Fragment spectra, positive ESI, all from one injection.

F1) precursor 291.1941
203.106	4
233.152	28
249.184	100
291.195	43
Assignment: Ion formula C18H27O3+; adduct and structure open. Estimated probability 1.00. RT 663 s.
Assigned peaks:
  m/z 203.106 C13H15O2+ (loss of C5H12O)
  m/z 233.152 C15H21O2+ (loss of C3H6O)
  m/z 249.184 C16H25O2+ (loss of C2H2O)
  m/z 291.195 precursor

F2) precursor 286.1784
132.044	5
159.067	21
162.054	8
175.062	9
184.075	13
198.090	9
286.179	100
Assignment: Ion C18H24NO2+; neutral C18H23NO2, RDBE 8; structure open. RT 605 s.
Assigned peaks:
  m/z 132.044 C8H6NO+
  m/z 159.067 C10H9NO+•
  m/z 162.054 C9H8NO2+
  m/z 175.062 C10H9NO2+•
  m/z 184.075 C12H10NO+
  m/z 198.090 C13H12NO+ (loss of C5H12O)
  m/z 286.179 precursor

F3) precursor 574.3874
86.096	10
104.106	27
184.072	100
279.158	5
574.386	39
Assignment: Ion formula C30H57NO7P+; adduct and structure open. Estimated probability 0.98. RT 770 s.
Assigned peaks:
  m/z 86.096 C5H12N+
  m/z 104.106 C5H14NO+
  m/z 184.072 C5H15NO4P+
  m/z 279.158 C16H23O4+
  m/z 574.386 precursor

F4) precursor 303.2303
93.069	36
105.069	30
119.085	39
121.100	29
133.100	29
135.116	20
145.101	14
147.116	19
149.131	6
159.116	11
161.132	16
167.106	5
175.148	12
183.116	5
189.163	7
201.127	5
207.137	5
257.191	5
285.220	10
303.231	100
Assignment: Ion formula C20H31O2+; adduct and structure open. Estimated probability 1.00. RT 847 s.
Assigned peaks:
  m/z 93.069 C7H9+
  m/z 105.069 C8H9+
  m/z 119.085 C9H11+
  m/z 121.100 C9H13+
  m/z 133.100 C10H13+
  m/z 135.116 C10H15+
  m/z 145.101 C11H13+
  m/z 147.116 C11H15+
  m/z 149.131 C11H17+
  m/z 159.116 C12H15+
  m/z 161.132 C12H17+
  m/z 167.106 C10H15O2+
  m/z 175.148 C13H19+
  m/z 189.163 C14H21+
  m/z 201.127 C14H17O+
  m/z 207.137 C13H19O2+ (loss of C7H12)
  m/z 285.220 C20H29O+ (loss of H2O)
  m/z 303.231 precursor

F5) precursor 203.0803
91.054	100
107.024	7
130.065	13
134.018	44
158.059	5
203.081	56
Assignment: Ion formula C11H11N2O2+; adduct and structure open. May be an in-source fragment. Estimated probability 0.95. RT 395 s.
Assigned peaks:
  m/z 91.054 C7H7+
  m/z 107.024 C5H3N2O+ (loss of C6H8O)
  m/z 130.065 C9H8N+ (loss of C2H3NO2)
  m/z 158.059 C10H8NO+ (loss of CH3NO)
  m/z 203.081 precursor

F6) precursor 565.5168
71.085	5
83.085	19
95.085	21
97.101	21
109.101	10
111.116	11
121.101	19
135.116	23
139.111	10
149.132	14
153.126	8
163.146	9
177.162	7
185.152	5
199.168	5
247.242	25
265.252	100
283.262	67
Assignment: Ion formula C36H69O4+; adduct and structure open. Estimated probability 1.00. RT 969 s.
Assigned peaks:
  m/z 71.085 C5H11+
  m/z 83.085 C6H11+
  m/z 95.085 C7H11+
  m/z 97.101 C7H13+
  m/z 109.101 C8H13+
  m/z 111.116 C8H15+
  m/z 121.101 C9H13+
  m/z 135.116 C10H15+
  m/z 139.111 C9H15O+
  m/z 149.132 C11H17+
  m/z 153.126 C10H17O+
  m/z 163.146 C12H19+
  m/z 177.162 C13H21+
  m/z 185.152 C11H21O2+
  m/z 199.168 C12H23O2+
  m/z 265.252 C18H33O+
  m/z 283.262 C18H35O2+

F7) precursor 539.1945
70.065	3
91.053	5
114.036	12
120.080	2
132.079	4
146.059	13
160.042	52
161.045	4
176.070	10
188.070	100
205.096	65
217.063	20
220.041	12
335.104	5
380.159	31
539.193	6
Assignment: C27H31N4O6S+; most likely C27H30N4O6S as [M+H]+. No structure assigned. Estimated probability 0.97. RT 465 s.
Structure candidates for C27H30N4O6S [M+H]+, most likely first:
  CC1(C)SC(C(NC(=O)Cc2ccccc2)C(=O)NC(Cc2c[nH]c3ccccc23)C(=O)O)NC1C(=O)O (in silico) (0.22)
  none of these (0.78)
Assigned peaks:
  m/z 91.053 C7H7+
  m/z 114.036 C5H8NS+
  m/z 146.059 C9H8NO+
  m/z 160.042 C6H10NO2S+
  m/z 176.070 C10H10NO2+
  m/z 188.070 C11H10NO2+
  m/z 205.096 C11H13N2O2+
  m/z 220.041 C11H10NO2S+
  m/z 539.193 precursor

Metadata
Organism: Mus musculus
Mass spectrometer: impact II
Preparation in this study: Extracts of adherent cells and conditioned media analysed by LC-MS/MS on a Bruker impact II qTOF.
Strain: LA-4
Time: 3 h post exposure
Material: conditioned medium
Treatment: exposed to B. thailandensis
Dataset: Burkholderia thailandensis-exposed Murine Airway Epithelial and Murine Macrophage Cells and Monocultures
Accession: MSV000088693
